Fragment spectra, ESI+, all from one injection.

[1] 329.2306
Dominant (above 50% of base peak): 293.211 [C18H29O3+], 275.200 [C18H27O2+]
Major (15-50%): 265.216 [C17H29O2+], 247.206 [C17H27O+], 229.195 [C17H25+], 165.127 [C11H17O+], 151.112 [C10H15O+], 147.117 [C11H15+], 139.075, 135.117 [C10H15+], 133.101 [C10H13+], 123.117 [C9H15+], 121.101 [C9H13+], 109.101 [C8H13+], 95.085 [C7H11+], 81.070 [C6H9+]
Minor (4-15%): 137.132 [C10H17+], 67.054 [C5H7+]
Identity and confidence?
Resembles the [M+H]+ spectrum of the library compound (O=C(O)CCCCCCCCCCC(=O)CCCCC(=O)O, m/z 315.2166); the precursor differs by +CH2. So [M+H]+ of C18H32O5. Likely change: one more CH2 (methylated form or homolog). The scaffold is a hypothesis. Retention time: 5.8 min.

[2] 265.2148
Dominant (above 50% of base peak): 109.101 [C8H13+], 95.085 [C7H11+], 81.070 [C6H9+]
Major (15-50%): 201.072, 123.117 [C9H15+], 67.054 [C5H7+]
Minor (4-15%): 265.216 [C17H29O2+ precursor], 181.012, 179.016, 173.132, 147.117 [C11H15+], 135.116 [C10H15+], 133.101 [C10H13+], 121.101 [C9H13+], 107.086 [C8H11+], 93.070 [C7H9+], 83.085 [C6H11+], 69.070 [C5H9+]
Annotation?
The ion is C17H29O2+. Likely class: Fatty Acyls. Possibly an in-source product of scan 1. Retention time: 5.8 min.

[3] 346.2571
Dominant (above 50% of base peak): 293.210 [C18H29O3+], 275.201 [C18H27O2+], 265.216 [C17H29O2+]
Major (15-50%): 247.206 [C17H27O+], 229.195 [C17H25+], 165.127 [C11H17O+], 137.133 [C10H17+], 123.117 [C9H15+], 109.101 [C8H13+], 95.085 [C7H11+], 81.070 [C6H9+]
Minor (4-15%): 311.222 [C18H31O4+], 232.015, 151.112 [C10H15O+], 139.075, 121.101 [C9H13+], 113.071, 97.101 [C7H13+]
Which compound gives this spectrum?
Level 3: related to the [M+NH4]+ ion of bempedoic acid, CC(C)(CCCCCC(O)CCCCCC(C)(C)C(=O)O)C(=O)O, with -CH4 (-16.0313 Da). Formula C18H32O5, [M+NH4]+. Treat the relationship as a lead only. Retention time: 5.8 min.

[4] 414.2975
Dominant (above 50% of base peak): 414.301 [C26H40NO3+ precursor], 339.268 [C24H35O+], 321.257 [C24H33+], 215.179 [C16H23+], 158.081 [C7H12NO3+], 76.039 [C2H6NO2+]
Major (15-50%): 229.195 [C17H25+], 229.158 [C16H21O+], 211.148 [C16H19+], 203.143, 201.163 [C15H21+], 161.132 [C12H17+], 149.132 [C11H17+], 147.117 [C11H15+], 135.117 [C10H15+], 121.101 [C9H13+], 107.086 [C8H11+], 95.085 [C7H11+]
What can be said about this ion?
Glycoursodeoxycholic acid, C26H43NO5, [M+H-2H2O]+, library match (level 2). SMILES CC(CCC(=O)NCC(=O)O)C1CCC2C3C(O)CC4CC(O)CCC4(C)C3CCC12C Alternative with the same formula: glycodeoxycholic acid (CC(CCC(=O)NCC(=O)O)C1CCC2C3CCC4CC(O)CCC4(C)C3CC(O)C12C). Class: Steroids and steroid derivatives. Retention time: 5.8 min.

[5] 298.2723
Dominant (above 50% of base peak): 234.040, 201.072, 109.101 [C8H13+], 97.101 [C7H13+], 95.085 [C7H11+], 83.085 [C6H11+], 81.070 [C6H9+], 69.070 [C5H9+], 57.070 [C4H9+]
Major (15-50%): 245.226 [C18H29+], 155.143 [C10H19O+], 147.117 [C11H15+], 141.127 [C9H17O+], 133.101 [C10H13+], 123.117 [C9H15+], 121.101 [C9H13+], 111.117 [C8H15+], 71.086 [C5H11+]
What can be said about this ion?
The ion is C18H36NO2+. Retention time: 6.0 min.

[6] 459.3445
Dominant (above 50% of base peak): 383.294, 199.148 [C15H19+], 159.117 [C12H15+], 97.065 [C6H9O+]
Major (15-50%): 441.333, 423.326, 285.183, 267.173, 213.163 [C16H21+], 201.163 [C15H21+], 187.148 [C14H19+], 175.148 [C13H19+], 173.133 [C13H17+], 133.101 [C10H13+], 121.101 [C9H13+], 119.086 [C9H11+], 109.101 [C8H13+], 95.085 [C7H11+]
What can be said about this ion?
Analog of Alisol B 23-acetate (CC(=O)OC(CC(C)C1=C2CC(O)C3C4(C)CCC(=O)C(C)(C)C4CCC3(C)C2(C)CC1)C1OC1(C)C); mass difference -56.0262, -C3H4O. So [M+H]+ of C29H46O4. The scaffold is a hypothesis. Retention time: 6.1 min.

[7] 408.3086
Dominant (above 50% of base peak): 355.263 [C24H35O2+], 309.257 [C23H33+]
Major (15-50%): 373.273 [C24H37O3+], 337.252 [C24H33O+], 145.101 [C11H13+]
Minor (4-15%): 319.240, 215.180 [C16H23+], 213.164 [C16H21+], 149.132 [C11H17+]
Trace (below 4%): 327.268, 199.148, 147.117
Which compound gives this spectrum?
The ion is C24H42NO4+. Retention time: 6.2 min.

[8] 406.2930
Dominant (above 50% of base peak): 371.257 [C24H35O3+], 325.252 [C23H33O+]
Major (15-50%): 353.247 [C24H33O2+]
Minor (4-15%): 335.237 [C24H31O+], 307.241 [C23H31+], 165.127 [C11H17O+], 147.117 [C11H15+], 145.101 [C11H13+]
What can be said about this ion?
The ion is C24H40NO4+. Likely class: Steroids and steroid derivatives. Retention time: 6.3 min.

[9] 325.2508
Dominant (above 50% of base peak): 325.252 [C23H33O+ precursor], 147.117 [C11H15+]
Major (15-50%): 307.241 [C23H31+], 145.101 [C11H13+]
Minor (4-15%): 255.210 [C19H27+], 215.179 [C16H23+], 213.163 [C16H21+], 211.148 [C16H19+], 199.148 [C15H19+], 197.132 [C15H17+], 165.127 [C11H17O+], 161.132 [C12H17+], 159.117 [C12H15+], 133.101 [C10H13+], 109.101 [C8H13+], 107.085 [C8H11+], 95.085 [C7H11+], 86.096
What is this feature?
The ion is C23H33O+. Retention time: 6.3 min.

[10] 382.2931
Dominant (above 50% of base peak): 320.294 [C21H38NO+]
Major (15-50%): 72.081 [C4H10N+]
Minor (4-15%): 318.279 [C21H36NO+]
Trace (below 4%): 382.296 [C22H40NO4+ precursor], 95.086
What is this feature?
The ion is C22H40NO4+. Retention time: 6.4 min.

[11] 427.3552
Dominant (above 50% of base peak): 219.174 [C15H23O+], 201.164 [C15H21+], 161.132 [C12H17+], 119.086 [C9H11+], 95.085 [C7H11+]
Major (15-50%): 271.205 [C19H27O+], 233.189 [C16H25O+], 215.179 [C16H23+], 205.159 [C14H21O+], 189.163 [C14H21+], 175.148 [C13H19+], 149.132 [C11H17+], 147.116 [C11H15+], 135.117 [C10H15+], 121.101 [C9H13+], 109.101 [C8H13+], 107.085 [C8H11+], 81.070 [C6H9+]
Which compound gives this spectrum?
The ion is C29H47O2+. Likely class: Prenol lipids. Retention time: 6.5 min.

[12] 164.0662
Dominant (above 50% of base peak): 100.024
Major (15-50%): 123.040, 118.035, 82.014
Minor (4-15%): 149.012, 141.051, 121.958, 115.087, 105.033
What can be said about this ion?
Unknown. Retention time: 6.5 min.

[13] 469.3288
Dominant (above 50% of base peak): 201.164 [C15H21+], 199.148 [C15H19+], 187.148 [C14H19+], 185.133 [C14H17+], 175.148 [C13H19+], 161.133 [C12H17+], 121.101 [C9H13+], 107.085 [C8H11+], 95.086 [C7H11+]
Major (15-50%): 405.312, 213.164 [C16H21+], 189.164 [C14H21+], 173.132 [C13H17+], 159.117 [C12H15+], 145.101 [C11H13+], 119.086 [C9H11+], 109.101 [C8H13+], 81.070 [C6H9+]
Annotation?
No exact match. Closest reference: Asiatic Acid, CC1CCC2(C(=O)O)CCC3(C)C(=CCC4C5(C)CC(O)C(O)C(C)(CO)C5CCC43C)C2C1C ([M+H-H2O]+ 471.3469), shifted by -2.0157 (-H2). Ion formula C30H45O4+. The link is tentative. Retention time: 6.5 min.

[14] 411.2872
Dominant (above 50% of base peak): 269.190 [C19H25O+], 113.060 [C6H9O2+], 85.065 [C5H9O+]
Major (15-50%): 251.179 [C19H23+]
Minor (4-15%): 411.288 [C27H39O3+ precursor], 393.279 [C27H37O2+], 299.236 [C21H31O+], 297.221 [C21H29O+], 281.225, 211.148 [C16H19+], 199.148 [C15H19+], 159.117 [C12H15+], 147.117 [C11H15+], 145.101 [C11H13+], 133.101 [C10H13+], 121.101 [C9H13+], 95.085 [C7H11+], 67.054 [C5H7+]
Identity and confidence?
The ion is C27H39O3+. Likely class: Steroids and steroid derivatives. Retention time: 6.7 min.

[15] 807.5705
Dominant (above 50% of base peak): 415.281 [C24H40NaO4+]
Major (15-50%): 414.270, 413.266 [C24H38NaO4+]
Minor (4-15%): 456.310
Trace (below 4%): 238.203, 216.029
Identity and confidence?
The ion is C48H80NaO8+. Likely class: Steroids and steroid derivatives. Retention time: 6.7 min.

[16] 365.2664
Dominant (above 50% of base peak): 365.268 [C22H37O4+ precursor], 347.258 [C22H35O3+], 59.049 [C3H7O+]
Major (15-50%): 335.258 [C21H35O3+], 329.247 [C22H33O2+], 291.195 [C18H27O3+], 195.138 [C12H19O2+], 81.070 [C6H9+]
Minor (4-15%): 179.143 [C12H19O+], 159.117 [C12H15+], 131.085 [C10H11+], 123.080 [C8H11O+], 121.102 [C9H13+], 119.085 [C9H11+], 113.071, 95.086 [C7H11+], 71.086 [C5H11+], 69.070 [C5H9+]
Annotation?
The ion is C22H37O4+. Retention time: 6.7 min.

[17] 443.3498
Dominant (above 50% of base peak): 425.342 [C29H45O2+], 189.164 [C14H21+], 177.164 [C13H21+], 175.148 [C13H19+], 173.132 [C13H17+], 161.132 [C12H17+], 149.132 [C11H17+], 133.101 [C10H13+], 121.101 [C9H13+], 109.101 [C8H13+], 97.065 [C6H9O+], 95.085 [C7H11+]
Major (15-50%): 159.117 [C12H15+], 147.117 [C11H15+], 135.116 [C10H15+], 119.085 [C9H11+], 107.086 [C8H11+], 81.070 [C6H9+]
Annotation?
C29H47O3+; most likely C29H46O3 as [M+H]+. No structure assigned. Retention time: 7.2 min.

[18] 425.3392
Dominant (above 50% of base peak): 175.148 [C13H19+], 161.132 [C12H17+], 149.132 [C11H17+], 135.117 [C10H15+], 121.101 [C9H13+], 109.101 [C8H13+], 95.085 [C7H11+]
Major (15-50%): 425.341 [C29H45O2+ precursor], 203.180 [C15H23+], 189.163 [C14H21+], 173.132 [C13H17+], 159.117 [C12H15+], 147.117 [C11H15+], 133.101 [C10H13+], 123.117 [C9H15+], 119.085 [C9H11+], 107.085 [C8H11+], 81.070 [C6H9+]
Annotation?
The ion is C29H45O2+. Retention time: 7.2 min.

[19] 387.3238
Dominant (above 50% of base peak): 387.326 [C26H43O2+ precursor], 369.315 [C26H41O+], 351.304 [C26H39+]
Major (15-50%): 255.210 [C19H27+], 215.179 [C16H23+], 149.132 [C11H17+], 95.085 [C7H11+]
Minor (4-15%): 325.288 [C24H37+], 253.193, 241.194 [C18H25+], 201.164 [C15H21+], 189.164 [C14H21+], 184.887, 135.117 [C10H15+], 121.101 [C9H13+], 109.101 [C8H13+], 107.085 [C8H11+], 81.070 [C6H9+]
What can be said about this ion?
The ion is C26H43O2+. Likely class: Steroids and steroid derivatives. Retention time: 7.4 min.

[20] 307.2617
Dominant (above 50% of base peak): 111.044 [C6H7O2+]
Major (15-50%): 220.906, 167.106 [C10H15O2+], 121.101 [C9H13+], 107.085 [C8H11+], 97.101 [C7H13+], 95.085 [C7H11+], 83.086 [C6H11+], 69.070 [C5H9+]
Minor (4-15%): 195.138 [C12H19O2+], 181.122 [C11H17O2+], 153.091 [C9H13O2+], 149.132 [C11H17+], 135.117 [C10H15+], 123.117 [C9H15+], 109.101 [C8H13+], 81.070 [C6H9+], 57.070 [C4H9+]
Which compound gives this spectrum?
The ion is C20H35O2+. Retention time: 7.4 min.

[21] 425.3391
Dominant (above 50% of base peak): 161.132 [C12H17+], 121.101 [C9H13+], 95.085 [C7H11+]
Major (15-50%): 425.342 [C29H45O2+ precursor], 263.143, 245.190 [C17H25O+], 221.133 [C17H17+], 201.163 [C15H21+], 175.148 [C13H19+], 159.116 [C12H15+], 149.132 [C11H17+], 139.112 [C9H15O+], 135.117 [C10H15+], 133.101 [C10H13+], 123.117 [C9H15+], 119.085 [C9H11+], 109.102 [C8H13+], 107.085 [C8H11+]
What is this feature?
The ion is C29H45O2+. Retention time: 7.7 min.

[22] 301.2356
Dominant (above 50% of base peak): 205.195 [C15H25+], 135.117 [C10H15+], 123.117 [C9H15+], 121.101 [C9H13+], 113.071, 109.101 [C8H13+], 95.086 [C7H11+], 81.070 [C6H9+]
Major (15-50%): 223.205 [C15H27O+], 219.173 [C15H23O+], 191.012, 149.132 [C11H17+], 133.101 [C10H13+], 107.085 [C8H11+], 97.101 [C7H13+], 83.085 [C6H11+], 69.070 [C5H9+], 67.054 [C5H7+]
What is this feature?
C17H33O4+; most likely C17H32O4 as [M+H]+. No structure assigned. Retention time: 7.7 min.

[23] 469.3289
Dominant (above 50% of base peak): 469.331 [C30H45O4+ precursor]
Major (15-50%): 423.324 [C29H43O2+]
Minor (4-15%): 451.321 [C30H43O3+], 233.153 [C15H21O2+], 189.164 [C14H21+], 95.085 [C7H11+]
Trace (below 4%): 405.315 [C29H41O+], 235.168 [C15H23O2+], 217.158 [C15H21O+], 215.143 [C15H19O+], 212.923, 205.158 [C14H21O+], 175.149, 159.118 [C12H15+], 149.132 [C11H17+], 145.101 [C11H13+], 121.964, 70.931
Annotation?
The ion is C30H45O4+. Retention time: 7.7 min.

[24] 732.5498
Dominant (above 50% of base peak): 591.535 [C38H71O4+], 109.101 [C8H13+], 95.086 [C7H11+], 83.085 [C6H11+], 81.070 [C6H9+], 71.086 [C5H11+], 57.070 [C4H9+]
Major (15-50%): 184.073 [C5H15NO4P+], 123.117 [C9H15+], 97.101 [C7H13+], 85.101 [C6H13+], 69.070 [C5H9+], 67.054 [C5H7+]
Minor (4-15%): 282.277, 239.236 [C16H31O+], 149.133 [C11H17+], 135.117 [C10H15+], 121.101 [C9H13+]
What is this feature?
The ion is C40H79NO8P+. Likely class: Glycerophospholipids. Retention time: 7.7 min.

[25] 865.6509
Dominant (above 50% of base peak): 273.221 [C19H29O+]
Major (15-50%): 433.331 [C27H45O4+], 415.320 [C27H43O3+], 255.210 [C19H27+]
Minor (4-15%): 357.278 [C24H37O2+]
Trace (below 4%): 397.309
Identity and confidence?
The ion is C54H89O8+. Retention time: 8.2 min.

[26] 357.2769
Dominant (above 50% of base peak): 273.221 [C19H29O+], 255.210 [C19H27+]
Minor (4-15%): 173.132 [C13H17+], 161.133 [C12H17+], 159.117 [C12H15+], 147.117 [C11H15+]
Best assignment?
The ion is C24H37O2+. Likely class: Steroids and steroid derivatives. Retention time: 8.2 min.

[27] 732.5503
Dominant (above 50% of base peak): 591.535 [C38H71O4+], 109.101 [C8H13+], 95.085 [C7H11+], 83.086 [C6H11+], 81.070 [C6H9+]
Major (15-50%): 184.073 [C5H15NO4P+], 135.117 [C10H15+], 123.117 [C9H15+], 121.101 [C9H13+], 111.117 [C8H15+], 97.101 [C7H13+], 85.101 [C6H13+], 71.085 [C5H11+], 69.070 [C5H9+], 67.054 [C5H7+], 57.070 [C4H9+], 55.055 [C4H7+]
Minor (4-15%): 239.237 [C16H31O+]
What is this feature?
The ion is C40H79NO8P+. Likely class: Glycerophospholipids. Retention time: 8.2 min.

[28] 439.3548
Dominant (above 50% of base peak): 357.146, 137.132 [C10H17+], 133.086, 89.060
Major (15-50%): 239.149, 123.117 [C9H15+], 109.101 [C8H13+], 95.085 [C7H11+], 81.070 [C6H9+]
Minor (4-15%): 393.349, 358.151, 215.179 [C16H23+], 213.164 [C16H21+], 179.179 [C13H23+], 177.111, 151.096, 135.117 [C10H15+], 134.089
What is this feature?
The ion is C30H47O2+. Retention time: 8.4 min.
Chance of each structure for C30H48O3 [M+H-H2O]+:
Betulinic Acid, C=C(C)C1CCC2(C(=O)O)CCC3(C)C(CCC4C5(C)CCC(O)C(C)(C)C5CCC43C)C12, p=0.28
not listed, p=0.72

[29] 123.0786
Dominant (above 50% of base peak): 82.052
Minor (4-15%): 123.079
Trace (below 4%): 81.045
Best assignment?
Not annotated. Retention time: 8.9 min.

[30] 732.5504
Dominant (above 50% of base peak): 591.534 [C38H71O4+], 109.101 [C8H13+], 95.085 [C7H11+], 83.085 [C6H11+], 81.070 [C6H9+], 71.086 [C5H11+], 57.070 [C4H9+]
Major (15-50%): 282.279 [C18H36NO+], 239.237 [C16H31O+], 137.132 [C10H17+], 135.117 [C10H15+], 123.117 [C9H15+], 121.101 [C9H13+], 97.101 [C7H13+], 85.101 [C6H13+], 69.070 [C5H9+], 67.054 [C5H7+]
Minor (4-15%): 55.055 [C4H7+]
What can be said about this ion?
PE 35:1, C40H78NO8P, [M+H]+; phosphatidylethanolamine by its class-specific fragments. Retention time: 11.9 min.

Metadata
Source: Ovis aries
Acquired on: Q Exactive
Extract: 50% methanol
Method: LC-MS/MS, Q Exactive, DDA
Material: feces
Dataset: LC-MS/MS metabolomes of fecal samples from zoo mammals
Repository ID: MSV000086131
